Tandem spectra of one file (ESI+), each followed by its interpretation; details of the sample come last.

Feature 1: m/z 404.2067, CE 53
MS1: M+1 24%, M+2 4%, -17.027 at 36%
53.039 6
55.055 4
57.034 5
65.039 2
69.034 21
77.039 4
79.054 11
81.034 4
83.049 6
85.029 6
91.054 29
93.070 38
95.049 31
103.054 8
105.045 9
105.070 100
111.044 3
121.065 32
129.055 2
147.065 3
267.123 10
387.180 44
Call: C22H30NO6+; most likely C22H26O6 as [M+NH4]+. No structure assigned. Elutes at 1.0 min.
Candidates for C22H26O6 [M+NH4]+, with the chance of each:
  Cc1ccc(C2OC3COC(c4ccc(C)cc4)OC3C(C(O)CO)O2)cc1 (0.47)
  Cc1cccc(C2OC3COC(c4cccc(C)c4)OC3C(C(O)CO)O2)c1 (0.06)
  Cc1ccccc1C1OC2COC(c3ccccc3C)OC2C(C(O)CO)O1 (0.05)
  Cc1ccc(C2OCC(C3OC(c4ccc(C)cc4)OC3C(O)CO)O2)cc1 (0.04)
  none of these (0.38)
Peak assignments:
  387.180 C22H27O6+ (NH3 lost)
  267.123 C14H19O5+ (C8H11NO lost)
  121.065 C8H9O+
  105.070 C8H9+
  103.054 C8H7+
  95.049 C6H7O+
  93.070 C7H9+
  91.054 C7H7+
  85.029 C4H5O2+
  83.049 C5H7O+
  79.054 C6H7+
  69.034 C4H5O+
  57.034 C3H5O+
  55.055 C4H7+
  53.039 C4H5+

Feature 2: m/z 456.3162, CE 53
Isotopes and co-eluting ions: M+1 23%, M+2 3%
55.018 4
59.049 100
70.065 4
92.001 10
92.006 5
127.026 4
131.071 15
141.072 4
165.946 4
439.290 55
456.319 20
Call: Tentative composition C21H46NO9+. Elutes at 1.3 min.
Candidates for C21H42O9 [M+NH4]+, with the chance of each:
  CC(O)COC(C)COC(C)COC(C)COC(C)COC(C)COCCC(=O)O (0.07)
  CCCCOCCOCCOCCOCCOCCOCCOCCC(=O)OCC (0.04)
  none of these (0.89)
Peak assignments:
  456.319 C21H46NO9+ precursor
  439.290 C21H43O9+ (NH3 lost)
  131.071 C6H11O3+
  59.049 C3H7O+
  55.018 C3H3O+

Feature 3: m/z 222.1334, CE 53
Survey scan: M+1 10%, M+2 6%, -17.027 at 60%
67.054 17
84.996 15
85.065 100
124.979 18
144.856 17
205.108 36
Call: C9H20NO5+; most likely C9H16O5 as [M+NH4]+. No structure assigned. Elutes at 1.4 min.
Peak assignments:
  205.108 C9H17O5+ (NH3 lost)
  85.065 C5H9O+ (C4H11NO4 lost)
  67.054 C5H7+ (C4H13NO5 lost)

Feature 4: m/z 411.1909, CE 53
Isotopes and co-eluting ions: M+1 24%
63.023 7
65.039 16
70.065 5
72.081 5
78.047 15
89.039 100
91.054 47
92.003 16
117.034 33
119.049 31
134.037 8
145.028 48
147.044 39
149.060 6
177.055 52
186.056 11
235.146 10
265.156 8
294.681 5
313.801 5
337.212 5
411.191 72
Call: C23H27N2O5+; most likely C23H26N2O5 as [M+H]+. No structure assigned. Class: Cinnamic acids and derivatives. Elutes at 1.6 min.
Candidates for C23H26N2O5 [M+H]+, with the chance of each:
  COc1cc(C=CC(=O)NCCCCNC(=O)C=Cc2ccc(O)cc2)ccc1O (0.45)
  Coumaroyl feruloylputrescine, COc1cc(C=CC(=O)N(CCCCN)C(=O)C=Cc2ccc(O)cc2)ccc1O (0.06)
  none of these (0.49)
Peak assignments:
  411.191 C23H27N2O5+ precursor
  265.156 C14H21N2O3+ (C9H6O2 lost)
  186.056 C11H8NO2+
  177.055 C10H9O3+
  149.060 C9H9O2+
  147.044 C9H7O2+
  145.028 C9H5O2+
  119.049 C8H7O+
  117.034 C8H5O+
  91.054 C7H7+
  89.039 C7H5+
  78.047 C6H6+•
  72.081 C4H10N+
  70.065 C4H8N+
  65.039 C5H5+
  63.023 C5H3+

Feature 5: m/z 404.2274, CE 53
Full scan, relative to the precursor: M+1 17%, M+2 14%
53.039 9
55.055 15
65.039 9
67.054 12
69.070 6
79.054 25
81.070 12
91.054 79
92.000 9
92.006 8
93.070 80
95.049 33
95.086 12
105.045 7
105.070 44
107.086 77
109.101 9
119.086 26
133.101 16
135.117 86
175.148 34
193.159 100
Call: C19H34NO8+; most likely C19H30O8 as [M+NH4]+. No structure assigned. Elutes at 1.7 min.
Peak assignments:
  193.159 C13H21O+
  175.148 C13H19+
  135.117 C10H15+
  133.101 C10H13+
  119.086 C9H11+
  109.101 C8H13+
  107.086 C8H11+
  105.070 C8H9+
  95.086 C7H11+
  95.049 C6H7O+
  93.070 C7H9+
  91.054 C7H7+
  81.070 C6H9+
  79.054 C6H7+
  69.070 C5H9+
  67.054 C5H7+
  65.039 C5H5+
  55.055 C4H7+
  53.039 C4H5+

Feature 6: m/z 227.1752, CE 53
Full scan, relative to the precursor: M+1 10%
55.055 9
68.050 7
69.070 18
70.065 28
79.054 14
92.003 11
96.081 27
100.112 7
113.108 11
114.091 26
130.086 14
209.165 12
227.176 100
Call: The ion is C12H23N2O2+. Elutes at 1.8 min.
Peak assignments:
  227.176 C12H23N2O2+ precursor
  209.165 C12H21N2O+ (H2O lost)
  130.086 C6H12NO2+ (C6H11N lost)
  114.091 C6H12NO+ (C6H11NO lost)
  113.108 C6H13N2+ (C6H10O2 lost)
  100.112 C6H14N+ (C6H9NO2 lost)
  96.081 C6H10N+ (C6H13NO2 lost)
  79.054 C6H7+ (C6H16N2O2 lost)
  70.065 C4H8N+ (C8H15NO2 lost)
  69.070 C5H9+ (C7H14N2O2 lost)
  68.050 C4H6N+ (C8H17NO2 lost)
  55.055 C4H7+ (C8H16N2O2 lost)

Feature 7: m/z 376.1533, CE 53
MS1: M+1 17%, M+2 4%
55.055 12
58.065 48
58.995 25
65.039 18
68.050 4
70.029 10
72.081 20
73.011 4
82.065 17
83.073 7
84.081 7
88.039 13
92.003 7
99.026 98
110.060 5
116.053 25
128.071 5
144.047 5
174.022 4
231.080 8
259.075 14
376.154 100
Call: Ion C15H26N3O6S+; neutral C15H25N3O6S, RDBE 5; structure open. Elutes at 1.8 min.
Peak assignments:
  376.154 C15H26N3O6S+ precursor
  259.075 C10H15N2O4S+ (C5H11NO2 lost)
  231.080 C9H15N2O3S+ (C6H11NO3 lost)
  174.022 C6H8NO3S+
  144.047 C6H10NOS+
  128.071 C6H10NO2+
  116.053 C5H10NS+
  110.060 C6H8NO+
  99.026 C5H7S+
  88.039 C3H6NO2+
  84.081 C5H10N+
  82.065 C5H8N+
  72.081 C4H10N+
  70.029 C3H4NO+
  68.050 C4H6N+
  65.039 C5H5+
  58.995 C2H3S+
  58.065 C3H8N+
  55.055 C4H7+

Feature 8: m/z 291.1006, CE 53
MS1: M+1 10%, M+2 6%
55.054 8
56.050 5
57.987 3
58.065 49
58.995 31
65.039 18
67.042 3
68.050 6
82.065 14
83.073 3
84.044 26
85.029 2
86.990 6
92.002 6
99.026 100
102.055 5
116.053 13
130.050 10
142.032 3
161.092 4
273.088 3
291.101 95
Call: Tentative composition C11H19N2O5S+. Elutes at 2.1 min.
Candidates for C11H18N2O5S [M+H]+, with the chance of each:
  CC1(C)NC(C(=O)NC(CCC(=O)O)C(=O)O)CS1 (in silico) (0.16)
  none of these (0.84)
Peak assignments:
  291.101 C11H19N2O5S+ precursor
  130.050 C5H8NO3+ (C6H11NO2S lost)
  116.053 C5H10NS+ (C6H9NO5 lost)
  102.055 C4H8NO2+ (C7H11NO3S lost)
  99.026 C5H7S+ (C6H12N2O5 lost)
  86.990 C3H3OS+
  84.044 C4H6NO+
  82.065 C5H8N+
  68.050 C4H6N+
  65.039 C5H5+
  58.995 C2H3S+
  58.065 C3H8N+
  56.050 C3H6N+
  55.054 C4H7+

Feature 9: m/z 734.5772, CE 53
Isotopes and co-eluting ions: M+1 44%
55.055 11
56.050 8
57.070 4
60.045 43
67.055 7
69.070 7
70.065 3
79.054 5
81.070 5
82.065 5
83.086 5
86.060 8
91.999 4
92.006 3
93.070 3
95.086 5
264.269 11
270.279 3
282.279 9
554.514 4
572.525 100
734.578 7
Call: The ion is C40H80NO10+. Elutes at 2.2 min.
Peak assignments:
  734.578 C40H80NO10+ precursor
  572.525 C34H70NO5+ (C6H10O5 lost)
  282.279 C18H36NO+
  264.269 C18H34N+
  95.086 C7H11+
  86.060 C4H8NO+
  83.086 C6H11+
  82.065 C5H8N+
  81.070 C6H9+
  79.054 C6H7+
  69.070 C5H9+
  67.055 C5H7+
  60.045 C2H6NO+
  57.070 C4H9+
  56.050 C3H6N+
  55.055 C4H7+

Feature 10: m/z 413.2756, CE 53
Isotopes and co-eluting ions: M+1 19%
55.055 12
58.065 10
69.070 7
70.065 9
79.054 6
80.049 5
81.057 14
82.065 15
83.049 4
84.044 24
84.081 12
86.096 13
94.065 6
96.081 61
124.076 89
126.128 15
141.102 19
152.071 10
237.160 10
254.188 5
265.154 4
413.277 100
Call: Formula C20H36N4O5 ([M+H]+), rings plus double bonds: 5. No structure assigned. Elutes at 2.3 min.
Peak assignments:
  413.277 C20H37N4O5+ precursor
  265.154 C14H21N2O3+ (C6H16N2O2 lost)
  237.160 C13H21N2O2+ (C7H16N2O3 lost)
  152.071 C8H10NO2+
  141.102 C7H13N2O+
  126.128 C8H16N+
  124.076 C7H10NO+
  96.081 C6H10N+
  94.065 C6H8N+
  86.096 C5H12N+
  84.081 C5H10N+
  84.044 C4H6NO+
  83.049 C5H7O+
  82.065 C5H8N+
  80.049 C5H6N+
  79.054 C6H7+
  70.065 C4H8N+
  69.070 C5H9+
  58.065 C3H8N+
  55.055 C4H7+

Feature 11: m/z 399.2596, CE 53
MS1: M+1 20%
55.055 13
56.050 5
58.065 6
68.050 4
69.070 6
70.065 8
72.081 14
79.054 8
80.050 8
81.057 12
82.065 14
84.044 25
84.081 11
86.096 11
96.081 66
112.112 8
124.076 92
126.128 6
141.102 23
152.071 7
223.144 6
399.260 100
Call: Best formula C19H34N4O5 as [M+H]+; not identified further. Elutes at 2.4 min.
Peak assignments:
  399.260 C19H35N4O5+ precursor
  223.144 C12H19N2O2+ (C7H16N2O3 lost)
  152.071 C8H10NO2+
  141.102 C7H13N2O+
  126.128 C8H16N+
  124.076 C7H10NO+
  112.112 C7H14N+
  96.081 C6H10N+
  86.096 C5H12N+
  84.081 C5H10N+
  84.044 C4H6NO+
  82.065 C5H8N+
  80.050 C5H6N+
  79.054 C6H7+
  72.081 C4H10N+
  70.065 C4H8N+
  69.070 C5H9+
  68.050 C4H6N+
  58.065 C3H8N+
  56.050 C3H6N+
  55.055 C4H7+

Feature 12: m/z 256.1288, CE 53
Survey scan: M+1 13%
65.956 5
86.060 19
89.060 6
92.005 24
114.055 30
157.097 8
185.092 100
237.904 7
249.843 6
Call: Tentative composition C11H18N3O4+. Possibly formed in the source. Elutes at 2.5 min.
Peak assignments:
  185.092 C8H13N2O3+ (C3H5NO lost)
  157.097 C7H13N2O2+ (C4H5NO2 lost)
  114.055 C5H8NO2+ (C6H10N2O2 lost)
  89.060 C4H9O2+ (C7H9N3O2 lost)
  86.060 C4H8NO+ (C7H10N2O3 lost)

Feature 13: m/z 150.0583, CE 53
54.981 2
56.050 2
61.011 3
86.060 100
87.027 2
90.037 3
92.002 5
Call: Unassigned. Elutes at 2.6 min.

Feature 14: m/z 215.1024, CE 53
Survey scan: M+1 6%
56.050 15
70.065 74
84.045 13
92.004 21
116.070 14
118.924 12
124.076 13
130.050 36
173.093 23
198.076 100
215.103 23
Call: The ion is C9H15N2O4+. Elutes at 3.0 min.
Peak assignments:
  215.103 C9H15N2O4+ precursor
  198.076 C9H12NO4+ (NH3 lost)
  173.093 C7H13N2O3+ (C2H2O lost)
  130.050 C5H8NO3+ (C4H7NO lost)
  124.076 C7H10NO+ (C2H5NO3 lost)
  116.070 C5H10NO2+ (C4H5NO2 lost)
  84.045 C4H6NO+ (C5H9NO3 lost)
  70.065 C4H8N+ (C5H7NO4 lost)
  56.050 C3H6N+ (C6H9NO4 lost)

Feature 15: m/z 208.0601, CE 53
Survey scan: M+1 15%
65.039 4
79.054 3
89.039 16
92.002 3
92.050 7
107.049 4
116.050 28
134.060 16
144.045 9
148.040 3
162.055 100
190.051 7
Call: C10H10NO4+; most likely C10H9NO4 as [M+H]+. No structure assigned. Class: Indoles and derivatives. Elutes at 3.0 min.
Candidates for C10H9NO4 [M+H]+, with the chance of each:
  2-(7-hydroxy-2-oxo-1,3-dihydroindol-3-yl)acetic acid, O=C(O)CC1C(=O)Nc2c(O)cccc21 (0.14)
  2-(6-hydroxy-2-oxo-1,3-dihydroindol-3-yl)acetic acid, O=C(O)CC1C(=O)Nc2cc(O)ccc21 (0.05)
  2-(5-hydroxy-2-oxo-1,3-dihydroindol-3-yl)acetic acid, O=C(O)CC1C(=O)Nc2ccc(O)cc21 (in silico) (0.03)
  none of these (0.78)
Peak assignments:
  190.051 C10H8NO3+ (H2O lost)
  162.055 C9H8NO2+ (CH2O2 lost)
  144.045 C9H6NO+ (CH2O2 + H2O lost)
  134.060 C8H8NO+ (C2H2O3 lost)
  116.050 C8H6N+ (C2H4O4 lost)
  92.050 C6H6N+ (C4H4O4 lost)
  89.039 C7H5+ (C3H5NO4 lost)
  65.039 C5H5+ (C5H5NO4 lost)

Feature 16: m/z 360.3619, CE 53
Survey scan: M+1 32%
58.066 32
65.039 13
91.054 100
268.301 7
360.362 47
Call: The ion is C25H46N+. Elutes at 3.1 min.
Peak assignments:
  360.362 C25H46N+ precursor
  268.301 C18H38N+ (C7H8 lost)
  91.054 C7H7+
  65.039 C5H5+
  58.066 C3H8N+

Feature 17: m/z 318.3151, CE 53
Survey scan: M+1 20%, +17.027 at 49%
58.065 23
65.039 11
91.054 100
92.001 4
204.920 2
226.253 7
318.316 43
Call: The ion is C22H40N+. Class: Benzene and substituted derivatives. Elutes at 3.1 min.
Peak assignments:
  318.316 C22H40N+ precursor
  226.253 C15H32N+ (C7H8 lost)
  91.054 C7H7+
  65.039 C5H5+
  58.065 C3H8N+

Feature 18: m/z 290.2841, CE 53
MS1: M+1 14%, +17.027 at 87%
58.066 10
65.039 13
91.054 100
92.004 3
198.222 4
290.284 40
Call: The ion is C20H36N+. Elutes at 3.2 min.
Peak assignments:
  290.284 C20H36N+ precursor
  198.222 C13H28N+ (C7H8 lost)
  91.054 C7H7+ (C13H29N lost)
  65.039 C5H5+
  58.066 C3H8N+

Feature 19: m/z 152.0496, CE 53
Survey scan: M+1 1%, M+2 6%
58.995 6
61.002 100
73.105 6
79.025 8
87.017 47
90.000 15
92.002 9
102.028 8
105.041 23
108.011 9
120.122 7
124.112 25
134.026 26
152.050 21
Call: Unassigned. Elutes at 3.7 min.

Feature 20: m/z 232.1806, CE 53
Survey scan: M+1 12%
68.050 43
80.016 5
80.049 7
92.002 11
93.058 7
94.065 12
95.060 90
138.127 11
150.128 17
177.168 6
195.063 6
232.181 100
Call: C14H22N3+; most likely C14H21N3 as [M+H]+. No structure assigned. Elutes at 3.8 min.
Peak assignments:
  232.181 C14H22N3+ precursor
  150.128 C10H16N+ (C4H6N2 lost)
  138.127 C9H16N+ (C5H6N2 lost)
  95.060 C5H7N2+ (C9H15N lost)
  94.065 C6H8N+ (C8H14N2 lost)
  80.049 C5H6N+ (C9H16N2 lost)
  68.050 C4H6N+ (C10H16N2 lost)

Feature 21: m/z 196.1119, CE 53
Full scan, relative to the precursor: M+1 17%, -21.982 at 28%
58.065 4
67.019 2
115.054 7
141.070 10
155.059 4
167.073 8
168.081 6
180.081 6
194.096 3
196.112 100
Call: The ion is C14H14N+. Elutes at 4.1 min.
Peak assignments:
  196.112 C14H14N+ precursor
  180.081 C13H10N+ (CH4 lost)
  168.081 C12H10N+ (C2H4 lost)
  167.073 C12H9N+•
  141.070 C11H9+ (C3H5N lost)
  115.054 C9H7+ (C5H7N lost)
  58.065 C3H8N+ (C11H6 lost)

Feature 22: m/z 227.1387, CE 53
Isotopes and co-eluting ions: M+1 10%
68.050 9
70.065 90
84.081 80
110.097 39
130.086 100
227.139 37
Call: C11H19N2O3+; most likely C11H18N2O3 as [M+H]+. No structure assigned. Class: Carboxylic acids and derivatives. Elutes at 4.1 min.
Peak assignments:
  227.139 C11H19N2O3+ precursor
  130.086 C6H12NO2+ (C5H7NO lost)
  110.097 C7H12N+ (C4H7NO3 lost)
  84.081 C5H10N+ (C6H9NO3 lost)
  70.065 C4H8N+ (C7H11NO3 lost)
  68.050 C4H6N+ (C7H13NO3 lost)

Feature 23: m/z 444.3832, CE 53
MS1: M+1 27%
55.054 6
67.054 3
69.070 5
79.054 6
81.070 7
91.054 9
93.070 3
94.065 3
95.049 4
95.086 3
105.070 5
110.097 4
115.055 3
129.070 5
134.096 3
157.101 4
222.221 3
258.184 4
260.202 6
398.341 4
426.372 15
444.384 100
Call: Tentative composition C29H50NO2+. Elutes at 4.2 min.
Peak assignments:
  444.384 C29H50NO2+ precursor
  426.372 C29H48NO+ (H2O lost)
  398.341 C27H44NO+ (C2H6O lost)
  260.202 C17H26NO+ (C12H24O lost)
  157.101 C12H13+
  134.096 C9H12N+
  129.070 C10H9+
  115.055 C9H7+
  110.097 C7H12N+
  105.070 C8H9+
  95.086 C7H11+
  95.049 C6H7O+
  94.065 C6H8N+
  93.070 C7H9+
  91.054 C7H7+
  81.070 C6H9+
  79.054 C6H7+
  69.070 C5H9+
  67.054 C5H7+
  55.054 C4H7+

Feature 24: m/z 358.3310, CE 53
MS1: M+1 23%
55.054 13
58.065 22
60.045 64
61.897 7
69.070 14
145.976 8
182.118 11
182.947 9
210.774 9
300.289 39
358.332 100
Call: Tentative composition C21H44NO3+. Elutes at 4.8 min.
Peak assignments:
  358.332 C21H44NO3+ precursor
  300.289 C18H38NO2+ (C3H6O lost)
  69.070 C5H9+
  60.045 C2H6NO+
  58.065 C3H8N+
  55.054 C4H7+

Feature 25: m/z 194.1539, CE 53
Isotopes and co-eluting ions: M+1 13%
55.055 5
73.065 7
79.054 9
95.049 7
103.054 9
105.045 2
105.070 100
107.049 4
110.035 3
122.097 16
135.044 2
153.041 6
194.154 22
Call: C12H20NO+; most likely C12H19NO as [M+H]+. No structure assigned. Elutes at 4.9 min.
Candidates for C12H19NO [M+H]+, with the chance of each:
  2-methyl-2-(2-phenylethylamino)propan-1-ol, CC(C)(CO)NCCc1ccccc1 (in silico) (0.16)
  none of these (0.84)
Peak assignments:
  194.154 C12H20NO+ precursor
  122.097 C8H12N+ (C4H8O lost)
  105.070 C8H9+ (C4H11NO lost)
  103.054 C8H7+ (C4H13NO lost)
  95.049 C6H7O+ (C6H13N lost)
  79.054 C6H7+ (C6H13NO lost)
  73.065 C4H9O+ (C8H11N lost)
  55.055 C4H7+ (C8H13NO lost)

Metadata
Mass spectrometer: Thermo Q Exactive Orbitrap
Preparation in this study: Duodenal content extracted with acetone/acetonitrile/methanol with amino acid internal standards; HILIC (ZIC-HILIC) LC-MS/MS on Q Exactive Orbitrap, polarity switching, data-dependent MS2; QC-based normalization.
Run details: run type: pooled QC; material: Duodenum; chromatography: HILIC; Merck SeQuant ZIC-HILIC (150 x 2.1 mm, 5 µm); sample source: Quality Control
Project: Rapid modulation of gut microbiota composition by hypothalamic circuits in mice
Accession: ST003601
